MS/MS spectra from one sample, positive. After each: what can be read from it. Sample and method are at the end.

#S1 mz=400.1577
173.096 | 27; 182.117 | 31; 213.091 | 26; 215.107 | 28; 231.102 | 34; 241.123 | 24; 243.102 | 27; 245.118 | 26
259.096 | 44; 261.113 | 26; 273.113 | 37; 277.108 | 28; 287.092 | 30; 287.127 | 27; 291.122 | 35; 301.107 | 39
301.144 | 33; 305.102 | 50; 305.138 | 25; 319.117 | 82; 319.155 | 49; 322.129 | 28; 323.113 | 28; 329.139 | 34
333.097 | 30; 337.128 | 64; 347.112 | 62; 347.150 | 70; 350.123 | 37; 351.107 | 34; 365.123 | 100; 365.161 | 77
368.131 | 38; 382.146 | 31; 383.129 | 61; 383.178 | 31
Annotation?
The ion is C18H26NO9+. Retention 3.4 min.
Peak formulas, by exact mass: 173.096: C12H13O+; 182.117: C10H16NO2+; 213.091: C14H13O2+ loss of C4H13NO7; 215.107: C14H15O2+ loss of C4H11NO7; 231.102: C14H15O3+ loss of C4H11NO6; 241.123: C16H17O2+ loss of C2H9NO7; 243.102: C15H15O3+ loss of C3H11NO6; 245.118: C15H17O3+ loss of C3H9NO6; 259.096: C15H15O4+ loss of C3H11NO5; 261.113: C15H17O4+ loss of C3H9NO5; 273.113: C16H17O4+ loss of C2H9NO5; 277.108: C15H17O5+ loss of C3H9NO4; 287.092: C16H15O5+ loss of C2H11NO4; 287.127: C17H19O4+ loss of CH7NO5; 291.122: C16H19O5+ loss of C2H7NO4; 301.107: C17H17O5+ loss of CH9NO4; 305.102: C16H17O6+ loss of C2H9NO3; 305.138: C17H21O5+ loss of CH5NO4; 319.117: C17H19O6+ loss of CH7NO3; 322.129: C16H20NO6+ loss of C2H6O3; 323.113: C16H19O7+ loss of C2H7NO2; 333.097: C17H17O7+ loss of CH9NO2; 337.128: C17H21O7+ loss of CH5NO2; 347.112: C18H19O7+ loss of 2 H2O + NH3; 350.123: C17H20NO7+ loss of CH6O2; 351.107: C17H19O8+ loss of CH7NO; 365.123: C18H21O8+ loss of H2O + NH3

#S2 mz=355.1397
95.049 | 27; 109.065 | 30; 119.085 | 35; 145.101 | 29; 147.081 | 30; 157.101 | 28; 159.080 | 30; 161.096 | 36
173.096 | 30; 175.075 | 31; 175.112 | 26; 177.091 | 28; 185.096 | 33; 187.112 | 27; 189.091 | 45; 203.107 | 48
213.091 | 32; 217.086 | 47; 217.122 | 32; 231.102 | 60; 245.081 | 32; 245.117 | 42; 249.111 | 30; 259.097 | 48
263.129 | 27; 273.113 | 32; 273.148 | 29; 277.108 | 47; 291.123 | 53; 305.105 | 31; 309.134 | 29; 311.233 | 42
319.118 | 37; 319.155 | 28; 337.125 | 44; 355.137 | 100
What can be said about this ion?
Likely formula C17H22O8 ([M+H]+, ion C17H23O8+). Retention 3.6 min.
Peak formulas, by exact mass: 95.049: C6H7O+; 109.065: C7H9O+; 119.085: C9H11+; 145.101: C11H13+; 147.081: C10H11O+; 157.101: C12H13+ loss of C5H10O8; 159.080: C11H11O+ loss of C6H12O7; 161.096: C11H13O+ loss of C6H10O7; 173.096: C12H13O+ loss of C5H10O7; 175.075: C11H11O2+ loss of C6H12O6; 175.112: C12H15O+ loss of C5H8O7; 177.091: C11H13O2+ loss of C6H10O6; 185.096: C13H13O+ loss of C4H10O7; 187.112: C13H15O+ loss of C4H8O7; 189.091: C12H13O2+ loss of C5H10O6; 203.107: C13H15O2+ loss of C4H8O6; 213.091: C14H13O2+ loss of C3H10O6; 217.086: C13H13O3+ loss of C4H10O5; 217.122: C14H17O2+ loss of C3H6O6; 231.102: C14H15O3+ loss of C3H8O5; 245.081: C14H13O4+ loss of C3H10O4; 245.117: C15H17O3+ loss of C2H6O5; 259.097: C15H15O4+ loss of C2H8O4; 263.129: C15H19O4+ loss of C2H4O4; 273.113: C16H17O4+ loss of CH6O4; 277.108: C15H17O5+ loss of C2H6O3; 291.123: C16H19O5+ loss of CH2O2 + H2O; 309.134: C16H21O6+ loss of CH2O2; 319.118: C17H19O6+ loss of 2 H2O; 355.137: precursor

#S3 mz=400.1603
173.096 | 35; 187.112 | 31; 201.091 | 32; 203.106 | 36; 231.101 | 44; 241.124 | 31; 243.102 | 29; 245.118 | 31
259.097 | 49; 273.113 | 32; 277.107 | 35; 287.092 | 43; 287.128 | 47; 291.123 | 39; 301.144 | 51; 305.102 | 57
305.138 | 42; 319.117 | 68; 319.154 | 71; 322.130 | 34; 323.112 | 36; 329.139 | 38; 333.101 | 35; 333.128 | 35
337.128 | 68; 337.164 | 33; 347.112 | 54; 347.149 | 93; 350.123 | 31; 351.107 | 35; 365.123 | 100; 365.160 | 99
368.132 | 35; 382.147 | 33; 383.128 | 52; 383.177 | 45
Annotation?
The ion is C18H26NO9+. Retention 3.6 min.
Peak formulas, by exact mass: 173.096: C12H13O+; 187.112: C13H15O+; 201.091: C13H13O2+ loss of C5H13NO7; 203.106: C13H15O2+ loss of C5H11NO7; 231.101: C14H15O3+ loss of C4H11NO6; 243.102: C15H15O3+ loss of C3H11NO6; 245.118: C15H17O3+ loss of C3H9NO6; 259.097: C15H15O4+ loss of C3H11NO5; 273.113: C16H17O4+ loss of C2H9NO5; 277.107: C15H17O5+ loss of C3H9NO4; 287.092: C16H15O5+ loss of C2H11NO4; 287.128: C17H19O4+ loss of CH7NO5; 291.123: C16H19O5+ loss of C2H7NO4; 305.102: C16H17O6+ loss of C2H9NO3; 305.138: C17H21O5+ loss of CH5NO4; 319.117: C17H19O6+ loss of CH7NO3; 323.112: C16H19O7+ loss of C2H7NO2; 337.128: C17H21O7+ loss of CH5NO2; 347.112: C18H19O7+ loss of 2 H2O + NH3; 350.123: C17H20NO7+ loss of CH6O2; 351.107: C17H19O8+ loss of CH7NO; 365.123: C18H21O8+ loss of H2O + NH3

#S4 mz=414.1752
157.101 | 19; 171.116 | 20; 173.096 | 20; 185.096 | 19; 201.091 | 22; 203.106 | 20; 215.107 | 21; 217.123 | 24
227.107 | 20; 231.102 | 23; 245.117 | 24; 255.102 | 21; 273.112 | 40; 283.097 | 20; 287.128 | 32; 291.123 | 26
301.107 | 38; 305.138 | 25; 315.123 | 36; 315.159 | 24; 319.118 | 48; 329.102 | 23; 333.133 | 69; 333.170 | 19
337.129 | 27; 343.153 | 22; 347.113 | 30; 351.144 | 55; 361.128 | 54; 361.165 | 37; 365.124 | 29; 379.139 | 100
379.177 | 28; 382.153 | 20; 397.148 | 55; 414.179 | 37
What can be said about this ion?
Likely formula C19H24O9 ([M+NH4]+, ion C19H28NO9+). Retention 3.5 min.
Peak formulas, by exact mass: 157.101: C12H13+; 171.116: C13H15+; 173.096: C12H13O+; 185.096: C13H13O+; 201.091: C13H13O2+; 203.106: C13H15O2+; 215.107: C14H15O2+ loss of C5H13NO7; 217.123: C14H17O2+ loss of C5H11NO7; 227.107: C15H15O2+ loss of C4H13NO7; 231.102: C14H15O3+ loss of C5H13NO6; 245.117: C15H17O3+ loss of C4H11NO6; 255.102: C16H15O3+ loss of C3H13NO6; 273.112: C16H17O4+ loss of C3H11NO5; 283.097: C17H15O4+ loss of C2H13NO5; 287.128: C17H19O4+ loss of C2H9NO5; 291.123: C16H19O5+ loss of C3H9NO4; 301.107: C17H17O5+ loss of C2H11NO4; 305.138: C17H21O5+ loss of C2H7NO4; 315.123: C18H19O5+ loss of CH9NO4; 319.118: C17H19O6+ loss of C2H9NO3; 329.102: C18H17O6+ loss of CH11NO3; 333.133: C18H21O6+ loss of CH7NO3; 337.129: C17H21O7+ loss of C2H7NO2; 347.113: C18H19O7+ loss of CH9NO2; 351.144: C18H23O7+ loss of CH5NO2; 361.128: C19H21O7+ loss of 2 H2O + NH3; 365.124: C18H21O8+ loss of CH7NO; 379.139: C19H23O8+ loss of H2O + NH3; 414.179: precursor

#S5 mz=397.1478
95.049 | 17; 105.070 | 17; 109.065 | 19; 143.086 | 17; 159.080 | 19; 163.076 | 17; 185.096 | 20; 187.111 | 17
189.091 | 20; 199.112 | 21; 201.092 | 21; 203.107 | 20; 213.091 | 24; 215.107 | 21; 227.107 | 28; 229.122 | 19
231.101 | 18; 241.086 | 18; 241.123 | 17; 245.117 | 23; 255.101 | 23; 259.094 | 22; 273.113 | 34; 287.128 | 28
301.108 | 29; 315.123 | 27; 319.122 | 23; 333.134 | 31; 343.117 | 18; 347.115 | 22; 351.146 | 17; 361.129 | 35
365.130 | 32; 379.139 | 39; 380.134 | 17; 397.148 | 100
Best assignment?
Likely formula C19H24O9 ([M+H]+, ion C19H25O9+). Retention 3.3 min.
Peak formulas, by exact mass: 95.049: C6H7O+; 105.070: C8H9+; 109.065: C7H9O+; 143.086: C11H11+; 159.080: C11H11O+; 163.076: C10H11O2+; 185.096: C13H13O+; 187.111: C13H15O+; 189.091: C12H13O2+; 199.112: C14H15O+ loss of C5H10O8; 201.092: C13H13O2+ loss of C6H12O7; 203.107: C13H15O2+ loss of C6H10O7; 213.091: C14H13O2+ loss of C5H12O7; 215.107: C14H15O2+ loss of C5H10O7; 227.107: C15H15O2+ loss of C4H10O7; 229.122: C15H17O2+ loss of C4H8O7; 231.101: C14H15O3+ loss of C5H10O6; 241.123: C16H17O2+ loss of C3H8O7; 245.117: C15H17O3+ loss of C4H8O6; 255.101: C16H15O3+ loss of C3H10O6; 273.113: C16H17O4+ loss of C3H8O5; 287.128: C17H19O4+ loss of C2H6O5; 301.108: C17H17O5+ loss of C2H8O4; 315.123: C18H19O5+ loss of CH6O4; 333.134: C18H21O6+ loss of CH2O2 + H2O; 343.117: C19H19O6+ loss of 3 H2O; 361.129: C19H21O7+ loss of 2 H2O; 379.139: C19H23O8+ loss of H2O; 397.148: precursor

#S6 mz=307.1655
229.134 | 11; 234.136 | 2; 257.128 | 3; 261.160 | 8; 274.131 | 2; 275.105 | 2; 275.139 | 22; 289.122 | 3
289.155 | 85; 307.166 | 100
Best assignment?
Likely formula C16H22N2O4 ([M+H]+, ion C16H23N2O4+). Retention 3.1 min.
Peak formulas, by exact mass: 229.134: C14H17N2O+ loss of C2H6O3; 257.128: C15H17N2O2+ loss of CH6O2; 261.160: C15H21N2O2+ loss of CH2O2; 275.139: C15H19N2O3+ loss of CH4O; 289.155: C16H21N2O3+ loss of H2O; 307.166: precursor

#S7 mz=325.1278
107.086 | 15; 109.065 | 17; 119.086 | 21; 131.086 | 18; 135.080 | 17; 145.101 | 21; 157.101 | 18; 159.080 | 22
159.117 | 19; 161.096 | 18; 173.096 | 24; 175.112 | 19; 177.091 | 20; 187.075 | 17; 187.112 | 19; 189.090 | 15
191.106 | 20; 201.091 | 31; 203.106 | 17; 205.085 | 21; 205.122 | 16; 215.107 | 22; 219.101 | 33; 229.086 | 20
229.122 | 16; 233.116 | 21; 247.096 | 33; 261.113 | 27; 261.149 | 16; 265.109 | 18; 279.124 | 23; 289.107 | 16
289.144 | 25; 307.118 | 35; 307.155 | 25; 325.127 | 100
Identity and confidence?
Likely formula C16H20O7 ([M+H]+, ion C16H21O7+). Retention 3.6 min.
Peak formulas, by exact mass: 107.086: C8H11+; 109.065: C7H9O+; 119.086: C9H11+; 131.086: C10H11+ loss of C6H10O7; 135.080: C9H11O+ loss of C7H10O6; 145.101: C11H13+ loss of C5H8O7; 157.101: C12H13+ loss of C4H8O7; 159.080: C11H11O+ loss of C5H10O6; 159.117: C12H15+ loss of C4H6O7; 161.096: C11H13O+ loss of C5H8O6; 173.096: C12H13O+ loss of C4H8O6; 175.112: C12H15O+ loss of C4H6O6; 177.091: C11H13O2+ loss of C5H8O5; 187.075: C12H11O2+ loss of C4H10O5; 187.112: C13H15O+ loss of C3H6O6; 189.090: C12H13O2+ loss of C4H8O5; 191.106: C12H15O2+ loss of C4H6O5; 201.091: C13H13O2+ loss of C3H8O5; 203.106: C13H15O2+ loss of C3H6O5; 205.122: C13H17O2+ loss of C3H4O5; 215.107: C14H15O2+ loss of C2H6O5; 219.101: C13H15O3+ loss of C3H6O4; 229.086: C14H13O3+ loss of C2H8O4; 229.122: C15H17O2+ loss of CH4O5; 233.116: C14H17O3+ loss of C2H4O4; 247.096: C14H15O4+ loss of C2H6O3; 261.113: C15H17O4+ loss of CH2O2 + H2O; 279.124: C15H19O5+ loss of CH2O2; 289.107: C16H17O5+ loss of 2 H2O; 307.118: C16H19O6+ loss of H2O; 325.127: precursor

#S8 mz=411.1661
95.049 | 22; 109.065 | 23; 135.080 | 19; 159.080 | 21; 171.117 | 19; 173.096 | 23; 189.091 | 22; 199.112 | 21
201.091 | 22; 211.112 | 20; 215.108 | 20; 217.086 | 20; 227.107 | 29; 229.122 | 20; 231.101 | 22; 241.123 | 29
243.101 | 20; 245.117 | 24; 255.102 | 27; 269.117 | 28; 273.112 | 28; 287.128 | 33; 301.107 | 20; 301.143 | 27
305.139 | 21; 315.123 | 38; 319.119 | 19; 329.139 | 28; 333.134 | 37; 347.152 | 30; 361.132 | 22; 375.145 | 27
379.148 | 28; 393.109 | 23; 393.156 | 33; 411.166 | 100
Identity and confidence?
Likely formula C20H26O9 ([M+H]+, ion C20H27O9+). Retention 3.6 min.
Peak formulas, by exact mass: 95.049: C6H7O+; 109.065: C7H9O+; 135.080: C9H11O+; 159.080: C11H11O+; 171.117: C13H15+; 173.096: C12H13O+; 189.091: C12H13O2+; 199.112: C14H15O+; 201.091: C13H13O2+; 211.112: C15H15O+; 217.086: C13H13O3+ loss of C7H14O6; 227.107: C15H15O2+ loss of C5H12O7; 229.122: C15H17O2+ loss of C5H10O7; 231.101: C14H15O3+ loss of C6H12O6; 241.123: C16H17O2+ loss of C4H10O7; 243.101: C15H15O3+ loss of C5H12O6; 245.117: C15H17O3+ loss of C5H10O6; 269.117: C17H17O3+ loss of C3H10O6; 273.112: C16H17O4+ loss of C4H10O5; 287.128: C17H19O4+ loss of C3H8O5; 301.107: C17H17O5+ loss of C3H10O4; 301.143: C18H21O4+ loss of C2H6O5; 305.139: C17H21O5+ loss of C3H6O4; 315.123: C18H19O5+ loss of C2H8O4; 329.139: C19H21O5+ loss of CH6O4; 333.134: C18H21O6+ loss of C2H6O3; 375.145: C20H23O7+ loss of 2 H2O; 393.156: C20H25O8+ loss of H2O; 411.166: precursor

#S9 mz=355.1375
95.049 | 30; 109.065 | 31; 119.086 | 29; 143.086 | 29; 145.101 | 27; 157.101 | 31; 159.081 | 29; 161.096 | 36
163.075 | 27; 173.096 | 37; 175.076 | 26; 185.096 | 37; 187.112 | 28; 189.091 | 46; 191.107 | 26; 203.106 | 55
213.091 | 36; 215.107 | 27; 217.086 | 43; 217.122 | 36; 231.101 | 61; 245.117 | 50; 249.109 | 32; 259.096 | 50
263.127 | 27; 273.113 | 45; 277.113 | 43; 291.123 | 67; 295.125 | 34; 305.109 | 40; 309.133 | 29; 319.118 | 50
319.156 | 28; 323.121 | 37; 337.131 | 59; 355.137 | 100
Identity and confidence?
Likely formula C17H22O8 ([M+H]+, ion C17H23O8+). Retention 3.4 min.
Peak formulas, by exact mass: 95.049: C6H7O+; 109.065: C7H9O+; 119.086: C9H11+; 143.086: C11H11+; 145.101: C11H13+; 157.101: C12H13+ loss of C5H10O8; 159.081: C11H11O+ loss of C6H12O7; 161.096: C11H13O+ loss of C6H10O7; 163.075: C10H11O2+ loss of C7H12O6; 173.096: C12H13O+ loss of C5H10O7; 175.076: C11H11O2+ loss of C6H12O6; 185.096: C13H13O+ loss of C4H10O7; 187.112: C13H15O+ loss of C4H8O7; 189.091: C12H13O2+ loss of C5H10O6; 191.107: C12H15O2+ loss of C5H8O6; 203.106: C13H15O2+ loss of C4H8O6; 213.091: C14H13O2+ loss of C3H10O6; 215.107: C14H15O2+ loss of C3H8O6; 217.086: C13H13O3+ loss of C4H10O5; 217.122: C14H17O2+ loss of C3H6O6; 231.101: C14H15O3+ loss of C3H8O5; 245.117: C15H17O3+ loss of C2H6O5; 259.096: C15H15O4+ loss of C2H8O4; 263.127: C15H19O4+ loss of C2H4O4; 273.113: C16H17O4+ loss of CH6O4; 291.123: C16H19O5+ loss of CH2O2 + H2O; 309.133: C16H21O6+ loss of CH2O2; 319.118: C17H19O6+ loss of 2 H2O; 355.137: precursor

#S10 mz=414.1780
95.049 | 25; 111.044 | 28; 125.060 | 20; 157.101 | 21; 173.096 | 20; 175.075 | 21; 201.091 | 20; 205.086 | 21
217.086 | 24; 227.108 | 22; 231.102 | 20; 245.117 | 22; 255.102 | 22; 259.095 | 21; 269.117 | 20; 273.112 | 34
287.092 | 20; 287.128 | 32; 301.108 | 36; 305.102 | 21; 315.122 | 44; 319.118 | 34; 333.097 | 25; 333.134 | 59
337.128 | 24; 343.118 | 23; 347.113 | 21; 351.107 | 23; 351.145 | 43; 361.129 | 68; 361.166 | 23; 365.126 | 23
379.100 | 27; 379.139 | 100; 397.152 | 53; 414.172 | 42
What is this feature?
Likely formula C19H24O9 ([M+NH4]+, ion C19H28NO9+). Retention 3.2 min.
Peak formulas, by exact mass: 95.049: C6H7O+; 111.044: C6H7O2+; 125.060: C7H9O2+; 157.101: C12H13+; 173.096: C12H13O+; 175.075: C11H11O2+; 201.091: C13H13O2+; 205.086: C12H13O3+; 217.086: C13H13O3+ loss of C6H15NO6; 231.102: C14H15O3+ loss of C5H13NO6; 245.117: C15H17O3+ loss of C4H11NO6; 255.102: C16H15O3+ loss of C3H13NO6; 269.117: C17H17O3+ loss of C2H11NO6; 273.112: C16H17O4+ loss of C3H11NO5; 287.092: C16H15O5+ loss of C3H13NO4; 287.128: C17H19O4+ loss of C2H9NO5; 301.108: C17H17O5+ loss of C2H11NO4; 305.102: C16H17O6+ loss of C3H11NO3; 315.122: C18H19O5+ loss of CH9NO4; 319.118: C17H19O6+ loss of C2H9NO3; 333.097: C17H17O7+ loss of C2H11NO2; 333.134: C18H21O6+ loss of CH7NO3; 337.128: C17H21O7+ loss of C2H7NO2; 343.118: C19H19O6+ loss of H9NO3; 347.113: C18H19O7+ loss of CH9NO2; 351.107: C17H19O8+ loss of C2H9NO; 351.145: C18H23O7+ loss of CH5NO2; 361.129: C19H21O7+ loss of 2 H2O + NH3; 379.139: C19H23O8+ loss of H2O + NH3; 414.172: precursor

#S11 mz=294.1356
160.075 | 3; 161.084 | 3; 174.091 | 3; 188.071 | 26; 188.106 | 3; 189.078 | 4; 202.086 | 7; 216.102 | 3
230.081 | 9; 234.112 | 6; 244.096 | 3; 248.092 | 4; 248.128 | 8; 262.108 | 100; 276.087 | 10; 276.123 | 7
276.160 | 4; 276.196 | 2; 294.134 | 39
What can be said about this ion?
No confident match or formula. Retention 3.1 min.

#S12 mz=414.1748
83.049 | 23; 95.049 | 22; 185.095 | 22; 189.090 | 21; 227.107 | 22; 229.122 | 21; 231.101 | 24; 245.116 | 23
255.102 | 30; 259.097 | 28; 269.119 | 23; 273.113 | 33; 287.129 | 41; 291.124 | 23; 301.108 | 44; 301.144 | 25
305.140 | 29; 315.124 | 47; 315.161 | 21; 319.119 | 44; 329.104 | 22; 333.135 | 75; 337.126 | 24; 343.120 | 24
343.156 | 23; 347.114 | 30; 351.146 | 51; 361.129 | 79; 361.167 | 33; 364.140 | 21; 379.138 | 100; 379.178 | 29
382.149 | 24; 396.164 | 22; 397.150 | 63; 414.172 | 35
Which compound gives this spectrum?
The ion is C19H28NO9+. Retention 3.4 min.
Peak formulas, by exact mass: 83.049: C5H7O+; 95.049: C6H7O+; 185.095: C13H13O+; 189.090: C12H13O2+; 227.107: C15H15O2+ loss of C4H13NO7; 229.122: C15H17O2+ loss of C4H11NO7; 231.101: C14H15O3+ loss of C5H13NO6; 245.116: C15H17O3+ loss of C4H11NO6; 255.102: C16H15O3+ loss of C3H13NO6; 287.129: C17H19O4+ loss of C2H9NO5; 301.108: C17H17O5+ loss of C2H11NO4; 301.144: C18H21O4+ loss of CH7NO5; 305.140: C17H21O5+ loss of C2H7NO4; 315.124: C18H19O5+ loss of CH9NO4; 333.135: C18H21O6+ loss of CH7NO3; 347.114: C18H19O7+ loss of CH9NO2; 361.129: C19H21O7+ loss of 2 H2O + NH3; 364.140: C18H22NO7+ loss of CH6O2; 379.138: C19H23O8+ loss of H2O + NH3; 382.149: C18H24NO8+ loss of CH4O; 396.164: C19H26NO8+ loss of H2O; 397.150: C19H25O9+ loss of NH3; 414.172: precursor

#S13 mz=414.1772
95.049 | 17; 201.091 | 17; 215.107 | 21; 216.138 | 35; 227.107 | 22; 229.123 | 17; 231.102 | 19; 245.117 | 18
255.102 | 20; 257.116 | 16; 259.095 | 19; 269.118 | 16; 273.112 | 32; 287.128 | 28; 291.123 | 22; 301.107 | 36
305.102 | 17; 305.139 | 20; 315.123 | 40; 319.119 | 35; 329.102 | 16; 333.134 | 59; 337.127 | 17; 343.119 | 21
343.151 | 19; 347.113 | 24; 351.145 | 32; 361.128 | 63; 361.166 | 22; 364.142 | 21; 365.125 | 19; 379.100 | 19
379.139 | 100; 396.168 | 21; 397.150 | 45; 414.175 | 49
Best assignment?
The ion is C19H28NO9+. Retention 3.3 min.
Peak formulas, by exact mass: 95.049: C6H7O+; 201.091: C13H13O2+; 215.107: C14H15O2+ loss of C5H13NO7; 216.138: C14H18NO+ loss of C5H10O8; 227.107: C15H15O2+ loss of C4H13NO7; 229.123: C15H17O2+ loss of C4H11NO7; 231.102: C14H15O3+ loss of C5H13NO6; 245.117: C15H17O3+ loss of C4H11NO6; 255.102: C16H15O3+ loss of C3H13NO6; 269.118: C17H17O3+ loss of C2H11NO6; 273.112: C16H17O4+ loss of C3H11NO5; 287.128: C17H19O4+ loss of C2H9NO5; 291.123: C16H19O5+ loss of C3H9NO4; 301.107: C17H17O5+ loss of C2H11NO4; 305.102: C16H17O6+ loss of C3H11NO3; 305.139: C17H21O5+ loss of C2H7NO4; 315.123: C18H19O5+ loss of CH9NO4; 319.119: C17H19O6+ loss of C2H9NO3; 329.102: C18H17O6+ loss of CH11NO3; 333.134: C18H21O6+ loss of CH7NO3; 347.113: C18H19O7+ loss of CH9NO2; 351.145: C18H23O7+ loss of CH5NO2; 361.128: C19H21O7+ loss of 2 H2O + NH3; 379.139: C19H23O8+ loss of H2O + NH3; 397.150: C19H25O9+ loss of NH3; 414.175: precursor

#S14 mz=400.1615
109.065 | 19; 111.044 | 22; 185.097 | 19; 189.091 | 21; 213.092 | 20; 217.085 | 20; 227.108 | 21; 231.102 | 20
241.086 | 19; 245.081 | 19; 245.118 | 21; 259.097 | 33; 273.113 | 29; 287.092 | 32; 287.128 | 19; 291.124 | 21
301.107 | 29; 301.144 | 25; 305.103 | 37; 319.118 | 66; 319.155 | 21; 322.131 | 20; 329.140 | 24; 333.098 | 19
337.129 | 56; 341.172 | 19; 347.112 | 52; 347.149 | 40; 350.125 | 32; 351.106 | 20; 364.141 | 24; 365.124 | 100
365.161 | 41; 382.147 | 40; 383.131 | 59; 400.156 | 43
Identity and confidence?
The ion is C18H26NO9+. Retention 3.1 min.
Peak formulas, by exact mass: 109.065: C7H9O+; 111.044: C6H7O2+; 185.097: C13H13O+; 189.091: C12H13O2+; 217.085: C13H13O3+ loss of C5H13NO6; 231.102: C14H15O3+ loss of C4H11NO6; 241.086: C15H13O3+ loss of C3H13NO6; 245.118: C15H17O3+ loss of C3H9NO6; 259.097: C15H15O4+ loss of C3H11NO5; 273.113: C16H17O4+ loss of C2H9NO5; 287.092: C16H15O5+ loss of C2H11NO4; 287.128: C17H19O4+ loss of CH7NO5; 291.124: C16H19O5+ loss of C2H7NO4; 301.107: C17H17O5+ loss of CH9NO4; 305.103: C16H17O6+ loss of C2H9NO3; 319.118: C17H19O6+ loss of CH7NO3; 333.098: C17H17O7+ loss of CH9NO2; 337.129: C17H21O7+ loss of CH5NO2; 347.112: C18H19O7+ loss of 2 H2O + NH3; 350.125: C17H20NO7+ loss of CH6O2; 351.106: C17H19O8+ loss of CH7NO; 365.124: C18H21O8+ loss of H2O + NH3; 400.156: precursor

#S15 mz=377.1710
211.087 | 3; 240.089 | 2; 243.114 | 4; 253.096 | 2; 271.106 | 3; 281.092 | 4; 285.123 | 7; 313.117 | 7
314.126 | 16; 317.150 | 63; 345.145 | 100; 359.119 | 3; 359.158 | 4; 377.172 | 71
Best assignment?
Likely formula C19H24N2O6 ([M+H]+, ion C19H25N2O6+). Retention 3.1 min.
Peak formulas, by exact mass: 285.123: C16H17N2O3+ loss of C3H8O3; 314.126: C17H18N2O4+•; 317.150: C17H21N2O4+ loss of C2H4O2; 345.145: C18H21N2O5+ loss of CH4O; 377.172: precursor

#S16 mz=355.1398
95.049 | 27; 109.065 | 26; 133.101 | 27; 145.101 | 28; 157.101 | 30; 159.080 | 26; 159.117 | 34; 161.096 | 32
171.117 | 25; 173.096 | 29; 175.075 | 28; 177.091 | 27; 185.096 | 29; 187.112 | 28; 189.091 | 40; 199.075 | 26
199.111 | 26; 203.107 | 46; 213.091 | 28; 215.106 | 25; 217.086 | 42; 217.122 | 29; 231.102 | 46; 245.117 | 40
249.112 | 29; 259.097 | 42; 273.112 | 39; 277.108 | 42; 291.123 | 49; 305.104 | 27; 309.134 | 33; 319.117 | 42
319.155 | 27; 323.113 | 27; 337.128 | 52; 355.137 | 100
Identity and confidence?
Likely formula C17H22O8 ([M+H]+, ion C17H23O8+). Retention 3.4 min.
Peak formulas, by exact mass: 95.049: C6H7O+; 109.065: C7H9O+; 133.101: C10H13+; 145.101: C11H13+; 157.101: C12H13+ loss of C5H10O8; 159.080: C11H11O+ loss of C6H12O7; 159.117: C12H15+ loss of C5H8O8; 161.096: C11H13O+ loss of C6H10O7; 171.117: C13H15+ loss of C4H8O8; 173.096: C12H13O+ loss of C5H10O7; 175.075: C11H11O2+ loss of C6H12O6; 177.091: C11H13O2+ loss of C6H10O6; 185.096: C13H13O+ loss of C4H10O7; 187.112: C13H15O+ loss of C4H8O7; 189.091: C12H13O2+ loss of C5H10O6; 199.111: C14H15O+ loss of C3H8O7; 203.107: C13H15O2+ loss of C4H8O6; 213.091: C14H13O2+ loss of C3H10O6; 215.106: C14H15O2+ loss of C3H8O6; 217.086: C13H13O3+ loss of C4H10O5; 217.122: C14H17O2+ loss of C3H6O6; 231.102: C14H15O3+ loss of C3H8O5; 245.117: C15H17O3+ loss of C2H6O5; 249.112: C14H17O4+ loss of C3H6O4; 259.097: C15H15O4+ loss of C2H8O4; 273.112: C16H17O4+ loss of CH6O4; 291.123: C16H19O5+ loss of CH2O2 + H2O; 309.134: C16H21O6+ loss of CH2O2; 319.117: C17H19O6+ loss of 2 H2O; 323.113: C16H19O7+ loss of CH4O; 337.128: C17H21O7+ loss of H2O; 355.137: precursor

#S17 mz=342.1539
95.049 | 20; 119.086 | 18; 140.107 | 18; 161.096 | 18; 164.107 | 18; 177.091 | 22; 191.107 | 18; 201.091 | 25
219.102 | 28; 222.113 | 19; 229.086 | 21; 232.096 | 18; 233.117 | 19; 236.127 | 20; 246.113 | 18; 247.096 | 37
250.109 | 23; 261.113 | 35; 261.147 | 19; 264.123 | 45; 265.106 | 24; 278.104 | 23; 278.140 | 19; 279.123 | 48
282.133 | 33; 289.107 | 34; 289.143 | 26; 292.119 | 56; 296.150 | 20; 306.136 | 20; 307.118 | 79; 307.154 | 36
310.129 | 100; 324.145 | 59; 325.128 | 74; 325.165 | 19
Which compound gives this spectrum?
No annotation. Retention 3.5 min.

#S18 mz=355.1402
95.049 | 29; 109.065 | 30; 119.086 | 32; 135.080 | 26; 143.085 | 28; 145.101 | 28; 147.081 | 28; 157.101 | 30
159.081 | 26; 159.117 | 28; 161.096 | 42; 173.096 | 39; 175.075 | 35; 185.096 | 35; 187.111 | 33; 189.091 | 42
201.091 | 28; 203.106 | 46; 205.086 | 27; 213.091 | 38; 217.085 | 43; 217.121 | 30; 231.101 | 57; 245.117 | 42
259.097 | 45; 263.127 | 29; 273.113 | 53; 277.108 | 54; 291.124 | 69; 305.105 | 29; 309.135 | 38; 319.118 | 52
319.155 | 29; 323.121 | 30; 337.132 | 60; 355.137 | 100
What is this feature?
Likely formula C17H22O8 ([M+H]+, ion C17H23O8+). Retention 3.3 min.
Peak formulas, by exact mass: 95.049: C6H7O+; 109.065: C7H9O+; 119.086: C9H11+; 135.080: C9H11O+; 143.085: C11H11+; 145.101: C11H13+; 147.081: C10H11O+; 157.101: C12H13+ loss of C5H10O8; 159.081: C11H11O+ loss of C6H12O7; 159.117: C12H15+ loss of C5H8O8; 161.096: C11H13O+ loss of C6H10O7; 173.096: C12H13O+ loss of C5H10O7; 175.075: C11H11O2+ loss of C6H12O6; 185.096: C13H13O+ loss of C4H10O7; 187.111: C13H15O+ loss of C4H8O7; 189.091: C12H13O2+ loss of C5H10O6; 201.091: C13H13O2+ loss of C4H10O6; 203.106: C13H15O2+ loss of C4H8O6; 205.086: C12H13O3+ loss of C5H10O5; 213.091: C14H13O2+ loss of C3H10O6; 217.085: C13H13O3+ loss of C4H10O5; 231.101: C14H15O3+ loss of C3H8O5; 245.117: C15H17O3+ loss of C2H6O5; 259.097: C15H15O4+ loss of C2H8O4; 263.127: C15H19O4+ loss of C2H4O4; 273.113: C16H17O4+ loss of CH6O4; 277.108: C15H17O5+ loss of C2H6O3; 291.124: C16H19O5+ loss of CH2O2 + H2O; 319.118: C17H19O6+ loss of 2 H2O; 355.137: precursor

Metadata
Source given for the study: environmental samples
Mass spectrometer: Q Exactive
This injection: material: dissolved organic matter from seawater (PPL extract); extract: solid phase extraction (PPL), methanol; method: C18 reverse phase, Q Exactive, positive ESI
Title: Lab ETNP 2017 and 2018
MassIVE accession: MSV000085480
